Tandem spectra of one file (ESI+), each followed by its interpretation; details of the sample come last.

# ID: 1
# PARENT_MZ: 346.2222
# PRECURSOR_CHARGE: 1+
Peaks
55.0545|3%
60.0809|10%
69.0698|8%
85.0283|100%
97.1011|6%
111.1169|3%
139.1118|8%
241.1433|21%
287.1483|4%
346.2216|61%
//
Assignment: Level 3: CAR 10:1;O2 | C17H31NO6 | [M+H]+. tR 4.3 min.
Fragment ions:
60.0809: C3H10N+
69.0698: C5H9+
85.0283: C4H5O2+
97.1011: C7H13+
139.1118: C9H15O+
241.1433: C13H21O4+
346.2216: precursor

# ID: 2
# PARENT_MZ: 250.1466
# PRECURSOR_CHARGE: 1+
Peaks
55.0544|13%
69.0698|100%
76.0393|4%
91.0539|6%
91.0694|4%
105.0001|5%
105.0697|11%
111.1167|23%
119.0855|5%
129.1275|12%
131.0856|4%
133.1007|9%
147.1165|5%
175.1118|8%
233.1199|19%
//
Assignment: Composition C11H24NO3S+; not identified further. Confidence 1.00. tR 4.3 min.
Fragment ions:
55.0544: C4H7+
69.0698: C5H9+
76.0393: C2H6NO2+
91.0539: C7H7+
105.0001: C3H5O2S+
105.0697: C8H9+
111.1167: C8H15+
119.0855: C9H11+
129.1275: C8H17O+
133.1007: C10H13+
147.1165: C11H15+
233.1199: C11H21O3S+ (loss of NH3)

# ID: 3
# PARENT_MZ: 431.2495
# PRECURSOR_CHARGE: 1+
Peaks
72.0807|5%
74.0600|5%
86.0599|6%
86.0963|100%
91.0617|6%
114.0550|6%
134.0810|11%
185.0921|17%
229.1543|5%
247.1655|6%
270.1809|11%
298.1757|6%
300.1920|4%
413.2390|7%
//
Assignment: Likely formula C19H34N4O7 ([M+H]+, ion C19H35N4O7+). Confidence 0.99. tR 4.3 min.
Fragment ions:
72.0807: C4H10N+
74.0600: C3H8NO+
86.0599: C4H8NO+
86.0963: C5H12N+
114.0550: C5H8NO2+
134.0810: C5H12NO3+
185.0921: C8H13N2O3+
229.1543: C11H21N2O3+
247.1655: C11H23N2O4+
270.1809: C13H24N3O3+
298.1757: C14H24N3O4+
300.1920: C14H26N3O4+
413.2390: C19H33N4O6+ (loss of H2O)

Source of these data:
Organism or sample type: Mus musculus
Instrument: Q Exactive
Preparation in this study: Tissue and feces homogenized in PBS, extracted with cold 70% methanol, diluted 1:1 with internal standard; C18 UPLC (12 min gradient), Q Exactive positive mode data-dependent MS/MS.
Run details: genotype: Baat knockout; material: kidney; extract: 70% methanol
Data set: BAAT knockout mouse metabolome
Repository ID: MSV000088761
